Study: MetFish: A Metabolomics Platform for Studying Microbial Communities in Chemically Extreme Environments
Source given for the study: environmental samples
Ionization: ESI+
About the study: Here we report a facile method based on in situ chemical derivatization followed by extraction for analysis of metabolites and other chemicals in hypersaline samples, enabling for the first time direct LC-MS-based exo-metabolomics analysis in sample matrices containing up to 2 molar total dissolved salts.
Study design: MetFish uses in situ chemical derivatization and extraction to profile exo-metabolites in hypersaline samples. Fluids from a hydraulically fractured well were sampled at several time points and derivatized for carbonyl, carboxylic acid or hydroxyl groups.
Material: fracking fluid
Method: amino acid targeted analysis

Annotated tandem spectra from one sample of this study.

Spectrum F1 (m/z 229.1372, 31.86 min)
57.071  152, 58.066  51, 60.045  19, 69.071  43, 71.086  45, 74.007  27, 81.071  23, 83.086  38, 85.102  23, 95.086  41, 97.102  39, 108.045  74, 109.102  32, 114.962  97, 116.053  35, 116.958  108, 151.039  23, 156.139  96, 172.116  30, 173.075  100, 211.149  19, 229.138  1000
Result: Likely formula C11H20N2OS ([M+H]+, ion C11H21N2OS+).
Fragment ions: 57.071 C4H9+ (C7H12N2OS lost); 58.066 C3H8N+ (C8H13NOS lost); 60.045 C2H6NO+ (C9H15NS lost); 69.071 C5H9+ (C6H12N2OS lost); 71.086 C5H11+ (C6H10N2OS lost); 74.007 C2H4NS+ (C9H17NO lost); 81.071 C6H9+ (C5H12N2OS lost); 83.086 C6H11+ (C5H10N2OS lost); 85.102 C6H13+ (C5H8N2OS lost); 95.086 C7H11+ (C4H10N2OS lost); 97.102 C7H13+ (C4H8N2OS lost); 108.045 C6H6NO+ (C5H15NS lost); 109.102 C8H13+ (C3H8N2OS lost); 116.053 C5H10NS+ (C6H11NO lost); 156.139 C9H18NO+ (C2H3NS lost); 172.116 C9H18NS+ (C2H3NO lost); 173.075 C7H13N2OS+ (C4H8 lost); 229.138 precursor

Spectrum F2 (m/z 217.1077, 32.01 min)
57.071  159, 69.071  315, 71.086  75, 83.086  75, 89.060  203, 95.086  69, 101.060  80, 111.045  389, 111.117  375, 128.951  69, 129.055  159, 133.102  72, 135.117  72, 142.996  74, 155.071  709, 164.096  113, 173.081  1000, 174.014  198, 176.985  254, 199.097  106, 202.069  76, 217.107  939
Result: Ion formula probably C10H17O5+.
Fragment ions: 57.071 C4H9+ (C6H8O5 lost); 69.071 C5H9+ (C5H8O5 lost); 71.086 C5H11+ (C5H6O5 lost); 83.086 C6H11+ (C4H6O5 lost); 89.060 C4H9O2+ (C6H8O3 lost); 95.086 C7H11+ (C3H6O5 lost); 101.060 C5H9O2+ (C5H8O3 lost); 111.045 C6H7O2+ (C4H10O3 lost); 111.117 C8H15+ (C2H2O5 lost); 129.055 C6H9O3+ (C4H8O2 lost); 155.071 C8H11O3+ (C2H6O2 lost); 173.081 C8H13O4+ (C2H4O lost); 199.097 C10H15O4+ (H2O lost); 217.107 precursor

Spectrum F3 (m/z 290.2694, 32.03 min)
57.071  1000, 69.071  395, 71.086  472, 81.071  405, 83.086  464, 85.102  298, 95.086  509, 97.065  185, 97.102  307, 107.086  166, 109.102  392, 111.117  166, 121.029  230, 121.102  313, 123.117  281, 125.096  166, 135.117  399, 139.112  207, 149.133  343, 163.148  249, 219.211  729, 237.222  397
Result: Likely formula C16H32O3 ([M+NH4]+, ion C16H36NO3+). Likely class: Fatty Acyls.
Fragment ions: 57.071 C4H9+; 69.071 C5H9+; 71.086 C5H11+; 81.071 C6H9+; 83.086 C6H11+; 85.102 C6H13+; 95.086 C7H11+ (C9H25NO3 lost); 97.065 C6H9O+ (C10H27NO2 lost); 97.102 C7H13+ (C9H23NO3 lost); 107.086 C8H11+ (C8H25NO3 lost); 109.102 C8H13+ (C8H23NO3 lost); 111.117 C8H15+ (C8H21NO3 lost); 121.102 C9H13+ (C7H23NO3 lost); 123.117 C9H15+ (C7H21NO3 lost); 125.096 C8H13O+ (C8H23NO2 lost); 135.117 C10H15+ (C6H21NO3 lost); 139.112 C9H15O+ (C7H21NO2 lost); 149.133 C11H17+ (C5H19NO3 lost); 219.211 C16H27+ (H9NO3 lost); 237.222 C16H29O+ (2 H2O + NH3 lost)
Candidates for C16H32O3 [M+NH4]+, with the chance of each: 0.16 16-hydroxypalmitic acid, O=C(O)CCCCCCCCCCCCCCCO; 0.05 15-hydroxyhexadecanoate, CC(O)CCCCCCCCCCCCCC(=O)O; 0.03 10-hydroxypalmitic acid, CCCCCCC(O)CCCCCCCCC(=O)O; 0.03 7-hydroxyhexadecanoic acid, CCCCCCCCCC(O)CCCCCC(=O)O; 0.73 something else

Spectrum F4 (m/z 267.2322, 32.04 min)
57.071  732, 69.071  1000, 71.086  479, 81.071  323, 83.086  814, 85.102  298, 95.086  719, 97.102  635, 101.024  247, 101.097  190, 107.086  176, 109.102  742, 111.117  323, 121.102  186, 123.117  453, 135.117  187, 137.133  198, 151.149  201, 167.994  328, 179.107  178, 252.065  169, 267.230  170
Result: Ion formula C17H31O2+; adduct and structure open.
Fragment ions: 57.071 C4H9+; 69.071 C5H9+ (C12H22O2 lost); 71.086 C5H11+ (C12H20O2 lost); 81.071 C6H9+ (C11H22O2 lost); 83.086 C6H11+ (C11H20O2 lost); 85.102 C6H13+ (C11H18O2 lost); 95.086 C7H11+ (C10H20O2 lost); 97.102 C7H13+ (C10H18O2 lost); 101.097 C6H13O+ (C11H18O lost); 107.086 C8H11+ (C9H20O2 lost); 109.102 C8H13+ (C9H18O2 lost); 111.117 C8H15+ (C9H16O2 lost); 121.102 C9H13+ (C8H18O2 lost); 123.117 C9H15+ (C8H16O2 lost); 135.117 C10H15+ (C7H16O2 lost); 137.133 C10H17+ (C7H14O2 lost); 151.149 C11H19+ (C6H12O2 lost); 267.230 precursor

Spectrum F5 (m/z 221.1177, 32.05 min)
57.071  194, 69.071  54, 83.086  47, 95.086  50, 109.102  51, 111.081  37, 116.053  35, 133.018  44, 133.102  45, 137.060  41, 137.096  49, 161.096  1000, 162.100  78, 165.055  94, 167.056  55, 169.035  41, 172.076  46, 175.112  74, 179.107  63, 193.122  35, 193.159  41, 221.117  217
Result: Ion formula C13H17O3+; adduct and structure open.
Fragment ions: 57.071 C4H9+ (C9H8O3 lost); 69.071 C5H9+ (C8H8O3 lost); 83.086 C6H11+ (C7H6O3 lost); 95.086 C7H11+ (C6H6O3 lost); 109.102 C8H13+ (C5H4O3 lost); 133.102 C10H13+ (C3H4O3 lost); 137.060 C8H9O2+ (C5H8O lost); 137.096 C9H13O+ (C4H4O2 lost); 161.096 C11H13O+ (C2H4O2 lost); 165.055 C9H9O3+ (C4H8 lost); 175.112 C12H15O+ (CH2O2 lost); 179.107 C11H15O2+ (C2H2O lost); 221.117 precursor

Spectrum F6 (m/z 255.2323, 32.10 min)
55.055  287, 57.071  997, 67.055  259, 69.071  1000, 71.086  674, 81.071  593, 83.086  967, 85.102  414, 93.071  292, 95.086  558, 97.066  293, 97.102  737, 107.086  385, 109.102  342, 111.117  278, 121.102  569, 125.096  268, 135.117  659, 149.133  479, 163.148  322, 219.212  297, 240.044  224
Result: Ion formula C16H31O2+; adduct and structure open. Likely class: Fatty Acyls.
Fragment ions: 55.055 C4H7+; 57.071 C4H9+ (C12H22O2 lost); 67.055 C5H7+ (C11H24O2 lost); 69.071 C5H9+ (C11H22O2 lost); 71.086 C5H11+ (C11H20O2 lost); 81.071 C6H9+ (C10H22O2 lost); 83.086 C6H11+ (C10H20O2 lost); 85.102 C6H13+ (C10H18O2 lost); 93.071 C7H9+ (C9H22O2 lost); 95.086 C7H11+ (C9H20O2 lost); 97.066 C6H9O+ (C10H22O lost); 97.102 C7H13+ (C9H18O2 lost); 107.086 C8H11+ (C8H20O2 lost); 109.102 C8H13+ (C8H18O2 lost); 111.117 C8H15+ (C8H16O2 lost); 121.102 C9H13+ (C7H18O2 lost); 125.096 C8H13O+ (C8H18O lost); 135.117 C10H15+ (C6H16O2 lost); 219.212 C16H27+ (2 H2O lost)

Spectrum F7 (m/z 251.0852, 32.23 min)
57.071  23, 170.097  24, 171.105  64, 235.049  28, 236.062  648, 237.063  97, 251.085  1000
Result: [M+H]+ of C12H14N2O2S: Dansylamide, CN(C)c1cccc2c(S(N)(=O)=O)cccc12, or an isomer much like it. Likely class: Naphthalenes.
Fragment ions: 236.062 C11H12N2O2S+•; 251.085 precursor
Candidates for C12H14N2O2S [M+H]+, with the chance of each: 0.48 Dansylamide, CN(C)c1cccc2c(S(N)(=O)=O)cccc12; 0.52 something else

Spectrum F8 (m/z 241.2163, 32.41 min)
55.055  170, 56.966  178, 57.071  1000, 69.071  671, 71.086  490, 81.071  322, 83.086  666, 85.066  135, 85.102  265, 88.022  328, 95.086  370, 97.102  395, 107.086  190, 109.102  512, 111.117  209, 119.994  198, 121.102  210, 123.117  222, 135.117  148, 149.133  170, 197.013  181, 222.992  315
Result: Ion formula C15H29O2+; adduct and structure open.
Fragment ions: 55.055 C4H7+ (C11H22O2 lost); 57.071 C4H9+ (C11H20O2 lost); 69.071 C5H9+ (C10H20O2 lost); 71.086 C5H11+ (C10H18O2 lost); 81.071 C6H9+ (C9H20O2 lost); 83.086 C6H11+ (C9H18O2 lost); 85.066 C5H9O+ (C10H20O lost); 85.102 C6H13+ (C9H16O2 lost); 95.086 C7H11+ (C8H18O2 lost); 97.102 C7H13+ (C8H16O2 lost); 107.086 C8H11+ (C7H18O2 lost); 109.102 C8H13+ (C7H16O2 lost); 111.117 C8H15+ (C7H14O2 lost); 121.102 C9H13+ (C6H16O2 lost); 123.117 C9H15+ (C6H14O2 lost)

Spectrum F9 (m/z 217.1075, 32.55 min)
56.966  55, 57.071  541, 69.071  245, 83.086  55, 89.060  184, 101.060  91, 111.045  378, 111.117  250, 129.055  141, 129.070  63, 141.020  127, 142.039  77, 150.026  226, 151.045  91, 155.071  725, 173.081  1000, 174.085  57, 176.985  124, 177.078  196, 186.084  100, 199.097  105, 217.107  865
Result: Ion formula probably C10H17O5+.
Fragment ions: 57.071 C4H9+ (C6H8O5 lost); 69.071 C5H9+ (C5H8O5 lost); 83.086 C6H11+ (C4H6O5 lost); 89.060 C4H9O2+ (C6H8O3 lost); 101.060 C5H9O2+ (C5H8O3 lost); 111.045 C6H7O2+ (C4H10O3 lost); 111.117 C8H15+ (C2H2O5 lost); 129.055 C6H9O3+ (C4H8O2 lost); 155.071 C8H11O3+ (C2H6O2 lost); 173.081 C8H13O4+ (C2H4O lost); 199.097 C10H15O4+ (H2O lost); 217.107 precursor

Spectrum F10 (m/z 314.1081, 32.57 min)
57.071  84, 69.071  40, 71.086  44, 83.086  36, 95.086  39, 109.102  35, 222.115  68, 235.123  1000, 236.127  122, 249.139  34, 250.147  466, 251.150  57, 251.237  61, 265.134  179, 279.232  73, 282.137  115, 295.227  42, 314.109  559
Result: Unassigned.

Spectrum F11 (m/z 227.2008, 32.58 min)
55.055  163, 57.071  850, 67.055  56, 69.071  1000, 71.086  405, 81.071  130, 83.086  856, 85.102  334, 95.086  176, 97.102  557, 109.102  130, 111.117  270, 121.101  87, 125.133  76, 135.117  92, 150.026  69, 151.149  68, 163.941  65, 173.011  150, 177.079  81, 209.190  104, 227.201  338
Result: Ion formula C14H27O2+; adduct and structure open. Likely class: Fatty Acyls.
Fragment ions: 55.055 C4H7+ (C10H20O2 lost); 57.071 C4H9+ (C10H18O2 lost); 67.055 C5H7+ (C9H20O2 lost); 69.071 C5H9+ (C9H18O2 lost); 71.086 C5H11+ (C9H16O2 lost); 81.071 C6H9+ (C8H18O2 lost); 83.086 C6H11+ (C8H16O2 lost); 85.102 C6H13+ (C8H14O2 lost); 95.086 C7H11+ (C7H16O2 lost); 97.102 C7H13+ (C7H14O2 lost); 109.102 C8H13+ (C6H14O2 lost); 111.117 C8H15+ (C6H12O2 lost); 121.101 C9H13+ (C5H14O2 lost); 125.133 C9H17+ (C5H10O2 lost); 151.149 C11H19+ (C3H8O2 lost); 209.190 C14H25O+ (H2O lost); 227.201 precursor

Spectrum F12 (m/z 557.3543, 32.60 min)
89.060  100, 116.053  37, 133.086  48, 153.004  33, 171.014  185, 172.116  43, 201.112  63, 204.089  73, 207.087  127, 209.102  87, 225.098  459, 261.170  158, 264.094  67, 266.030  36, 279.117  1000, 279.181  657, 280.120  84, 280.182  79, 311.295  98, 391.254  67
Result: Not annotated.

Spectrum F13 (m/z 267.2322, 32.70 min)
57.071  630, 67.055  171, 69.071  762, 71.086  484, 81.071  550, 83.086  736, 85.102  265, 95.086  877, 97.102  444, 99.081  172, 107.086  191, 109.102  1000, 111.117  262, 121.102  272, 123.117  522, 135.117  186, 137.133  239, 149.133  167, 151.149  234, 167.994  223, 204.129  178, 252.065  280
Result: Ion formula C17H31O2+; adduct and structure open.
Fragment ions: 57.071 C4H9+; 67.055 C5H7+; 69.071 C5H9+ (C12H22O2 lost); 71.086 C5H11+ (C12H20O2 lost); 81.071 C6H9+ (C11H22O2 lost); 83.086 C6H11+ (C11H20O2 lost); 85.102 C6H13+ (C11H18O2 lost); 95.086 C7H11+ (C10H20O2 lost); 97.102 C7H13+ (C10H18O2 lost); 99.081 C6H11O+ (C11H20O lost); 107.086 C8H11+ (C9H20O2 lost); 109.102 C8H13+ (C9H18O2 lost); 111.117 C8H15+ (C9H16O2 lost); 121.102 C9H13+ (C8H18O2 lost); 123.117 C9H15+ (C8H16O2 lost); 135.117 C10H15+ (C7H16O2 lost); 137.133 C10H17+ (C7H14O2 lost); 149.133 C11H17+ (C6H14O2 lost); 151.149 C11H19+ (C6H12O2 lost)

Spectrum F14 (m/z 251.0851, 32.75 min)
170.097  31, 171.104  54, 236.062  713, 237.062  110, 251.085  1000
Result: [M+H]+ of C12H14N2O2S: Dansylamide, CN(C)c1cccc2c(S(N)(=O)=O)cccc12, or an isomer much like it. Likely class: Naphthalenes.
Fragment ions: 236.062 C11H12N2O2S+•; 251.085 precursor
Candidates for C12H14N2O2S [M+H]+, with the chance of each: 0.48 Dansylamide, CN(C)c1cccc2c(S(N)(=O)=O)cccc12; 0.52 something else

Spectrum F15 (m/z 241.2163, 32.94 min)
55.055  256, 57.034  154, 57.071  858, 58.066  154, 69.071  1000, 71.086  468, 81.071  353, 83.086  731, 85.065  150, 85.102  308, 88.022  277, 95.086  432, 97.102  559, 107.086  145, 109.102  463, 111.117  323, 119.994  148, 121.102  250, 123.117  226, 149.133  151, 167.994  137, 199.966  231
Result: Ion formula C15H29O2+; adduct and structure open.
Fragment ions: 55.055 C4H7+ (C11H22O2 lost); 57.034 C3H5O+ (C12H24O lost); 57.071 C4H9+ (C11H20O2 lost); 69.071 C5H9+ (C10H20O2 lost); 71.086 C5H11+ (C10H18O2 lost); 81.071 C6H9+ (C9H20O2 lost); 83.086 C6H11+ (C9H18O2 lost); 85.065 C5H9O+ (C10H20O lost); 85.102 C6H13+ (C9H16O2 lost); 95.086 C7H11+ (C8H18O2 lost); 97.102 C7H13+ (C8H16O2 lost); 107.086 C8H11+ (C7H18O2 lost); 109.102 C8H13+ (C7H16O2 lost); 111.117 C8H15+ (C7H14O2 lost); 121.102 C9H13+ (C6H16O2 lost); 123.117 C9H15+ (C6H14O2 lost)

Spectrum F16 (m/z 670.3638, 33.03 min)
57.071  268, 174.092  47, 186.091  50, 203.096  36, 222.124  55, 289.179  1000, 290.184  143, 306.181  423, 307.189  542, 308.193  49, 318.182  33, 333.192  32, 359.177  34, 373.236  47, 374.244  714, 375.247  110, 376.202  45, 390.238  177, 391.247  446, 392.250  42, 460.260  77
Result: No annotation.

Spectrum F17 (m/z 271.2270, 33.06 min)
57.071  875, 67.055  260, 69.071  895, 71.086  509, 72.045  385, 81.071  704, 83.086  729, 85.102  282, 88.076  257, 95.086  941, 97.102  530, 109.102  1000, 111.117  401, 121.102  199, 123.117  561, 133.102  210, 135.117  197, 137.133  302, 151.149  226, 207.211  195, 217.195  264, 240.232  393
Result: Ion formula C16H31O3+; adduct and structure open.
Fragment ions: 57.071 C4H9+; 67.055 C5H7+; 69.071 C5H9+; 71.086 C5H11+; 81.071 C6H9+ (C10H22O3 lost); 83.086 C6H11+ (C10H20O3 lost); 85.102 C6H13+ (C10H18O3 lost); 95.086 C7H11+ (C9H20O3 lost); 97.102 C7H13+ (C9H18O3 lost); 109.102 C8H13+ (C8H18O3 lost); 111.117 C8H15+ (C8H16O3 lost); 121.102 C9H13+ (C7H18O3 lost); 123.117 C9H15+ (C7H16O3 lost); 133.102 C10H13+ (C6H18O3 lost); 135.117 C10H15+ (C6H16O3 lost); 137.133 C10H17+ (C6H14O3 lost); 151.149 C11H19+ (C5H12O3 lost); 207.211 C15H27+ (CH2O2 + H2O lost); 217.195 C16H25+ (3 H2O lost)

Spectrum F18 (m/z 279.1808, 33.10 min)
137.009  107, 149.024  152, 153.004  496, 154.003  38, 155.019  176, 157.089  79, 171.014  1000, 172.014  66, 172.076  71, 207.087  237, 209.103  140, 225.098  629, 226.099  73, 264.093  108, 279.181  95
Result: Unassigned.

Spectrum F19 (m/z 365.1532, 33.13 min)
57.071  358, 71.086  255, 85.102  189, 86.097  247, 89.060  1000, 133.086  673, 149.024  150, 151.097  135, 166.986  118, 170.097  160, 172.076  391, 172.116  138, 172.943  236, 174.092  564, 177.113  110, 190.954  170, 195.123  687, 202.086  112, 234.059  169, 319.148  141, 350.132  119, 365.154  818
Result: Likely formula C18H24N2O4S ([M+H]+, ion C18H25N2O4S+).
Fragment ions: 57.071 C4H9+; 71.086 C5H11+; 85.102 C6H13+; 86.097 C5H12N+; 149.024 C8H5O3+; 151.097 C6H15O4+; 172.076 C11H10NO+ (C7H15NO3S lost); 172.116 C9H18NS+ (C9H7NO4 lost); 202.086 C12H12NO2+ (C6H13NO2S lost); 234.059 C12H12NO2S+ (C6H13NO2 lost); 319.148 C17H23N2O2S+ (CH2O2 lost); 350.132 C17H22N2O4S+•; 365.154 precursor
Candidates for C18H24N2O4S [M+H]+, with the chance of each: 0.05 CC(C)CC(NS(=O)(=O)c1cccc2c(N(C)C)cccc12)C(=O)O; 0.05 CCC(C)C(NS(=O)(=O)c1cccc2c(N(C)C)cccc12)C(=O)O; 0.90 something else

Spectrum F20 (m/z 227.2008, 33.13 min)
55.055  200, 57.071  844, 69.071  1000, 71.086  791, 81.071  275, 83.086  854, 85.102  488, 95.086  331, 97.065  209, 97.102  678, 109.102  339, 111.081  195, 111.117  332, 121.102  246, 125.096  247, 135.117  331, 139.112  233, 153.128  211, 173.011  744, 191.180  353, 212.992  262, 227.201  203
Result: Ion formula C14H27O2+; adduct and structure open.
Fragment ions: 55.055 C4H7+ (C10H20O2 lost); 57.071 C4H9+ (C10H18O2 lost); 69.071 C5H9+ (C9H18O2 lost); 71.086 C5H11+ (C9H16O2 lost); 81.071 C6H9+ (C8H18O2 lost); 83.086 C6H11+ (C8H16O2 lost); 85.102 C6H13+ (C8H14O2 lost); 95.086 C7H11+ (C7H16O2 lost); 97.065 C6H9O+ (C8H18O lost); 97.102 C7H13+ (C7H14O2 lost); 109.102 C8H13+ (C6H14O2 lost); 111.081 C7H11O+ (C7H16O lost); 111.117 C8H15+ (C6H12O2 lost); 121.102 C9H13+ (C5H14O2 lost); 125.096 C8H13O+ (C6H14O lost); 139.112 C9H15O+ (C5H12O lost); 153.128 C10H17O+ (C4H10O lost); 191.180 C14H23+ (2 H2O lost); 227.201 precursor

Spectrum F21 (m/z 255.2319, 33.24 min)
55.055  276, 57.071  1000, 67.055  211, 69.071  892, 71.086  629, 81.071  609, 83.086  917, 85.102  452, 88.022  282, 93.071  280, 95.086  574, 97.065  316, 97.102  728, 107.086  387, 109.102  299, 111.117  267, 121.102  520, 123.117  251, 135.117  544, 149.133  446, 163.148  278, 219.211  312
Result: Ion formula C16H31O2+; adduct and structure open. Likely class: Fatty Acyls.
Fragment ions: 55.055 C4H7+; 57.071 C4H9+ (C12H22O2 lost); 67.055 C5H7+ (C11H24O2 lost); 69.071 C5H9+ (C11H22O2 lost); 71.086 C5H11+ (C11H20O2 lost); 81.071 C6H9+ (C10H22O2 lost); 83.086 C6H11+ (C10H20O2 lost); 85.102 C6H13+ (C10H18O2 lost); 93.071 C7H9+ (C9H22O2 lost); 95.086 C7H11+ (C9H20O2 lost); 97.065 C6H9O+ (C10H22O lost); 97.102 C7H13+ (C9H18O2 lost); 107.086 C8H11+ (C8H20O2 lost); 109.102 C8H13+ (C8H18O2 lost); 111.117 C8H15+ (C8H16O2 lost); 121.102 C9H13+ (C7H18O2 lost); 123.117 C9H15+ (C7H16O2 lost); 135.117 C10H15+ (C6H16O2 lost); 219.211 C16H27+ (2 H2O lost)

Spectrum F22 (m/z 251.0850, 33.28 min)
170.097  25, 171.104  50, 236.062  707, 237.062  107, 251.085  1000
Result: [M+H]+ of C12H14N2O2S: Dansylamide, CN(C)c1cccc2c(S(N)(=O)=O)cccc12, or an isomer much like it. Likely class: Naphthalenes.
Fragment ions: 236.062 C11H12N2O2S+•; 251.085 precursor
Candidates for C12H14N2O2S [M+H]+, with the chance of each: 0.48 Dansylamide, CN(C)c1cccc2c(S(N)(=O)=O)cccc12; 0.52 something else

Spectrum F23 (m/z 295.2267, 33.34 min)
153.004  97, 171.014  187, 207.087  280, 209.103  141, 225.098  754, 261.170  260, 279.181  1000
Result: No annotation.

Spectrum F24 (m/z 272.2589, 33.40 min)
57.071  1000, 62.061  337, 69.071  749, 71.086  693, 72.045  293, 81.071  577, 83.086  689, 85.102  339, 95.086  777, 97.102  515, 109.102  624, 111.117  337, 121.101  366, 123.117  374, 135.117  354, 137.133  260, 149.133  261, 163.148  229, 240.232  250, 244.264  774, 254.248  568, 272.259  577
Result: Ion formula C16H34NO2+; adduct and structure open.
Fragment ions: 57.071 C4H9+; 62.061 C2H8NO+; 69.071 C5H9+; 71.086 C5H11+; 72.045 C3H6NO+; 81.071 C6H9+ (C10H25NO2 lost); 83.086 C6H11+ (C10H23NO2 lost); 85.102 C6H13+ (C10H21NO2 lost); 95.086 C7H11+ (C9H23NO2 lost); 97.102 C7H13+ (C9H21NO2 lost); 109.102 C8H13+ (C8H21NO2 lost); 111.117 C8H15+ (C8H19NO2 lost); 121.101 C9H13+ (C7H21NO2 lost); 123.117 C9H15+ (C7H19NO2 lost); 135.117 C10H15+ (C6H19NO2 lost); 137.133 C10H17+ (C6H17NO2 lost); 149.133 C11H17+ (C5H17NO2 lost); 244.264 C15H34NO+ (CO lost); 272.259 precursor

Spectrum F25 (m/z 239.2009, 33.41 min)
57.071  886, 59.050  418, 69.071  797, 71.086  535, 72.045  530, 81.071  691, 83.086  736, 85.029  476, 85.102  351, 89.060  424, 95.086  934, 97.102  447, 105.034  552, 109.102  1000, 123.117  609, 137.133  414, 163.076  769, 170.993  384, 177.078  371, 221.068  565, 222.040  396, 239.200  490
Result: Ion formula C15H27O2+; adduct and structure open.
Fragment ions: 57.071 C4H9+ (C11H18O2 lost); 59.050 C3H7O+ (C12H20O lost); 69.071 C5H9+ (C10H18O2 lost); 71.086 C5H11+ (C10H16O2 lost); 81.071 C6H9+ (C9H18O2 lost); 83.086 C6H11+ (C9H16O2 lost); 85.029 C4H5O2+ (C11H22 lost); 85.102 C6H13+ (C9H14O2 lost); 95.086 C7H11+ (C8H16O2 lost); 97.102 C7H13+ (C8H14O2 lost); 109.102 C8H13+ (C7H14O2 lost); 123.117 C9H15+ (C6H12O2 lost); 137.133 C10H17+ (C5H10O2 lost); 239.200 precursor
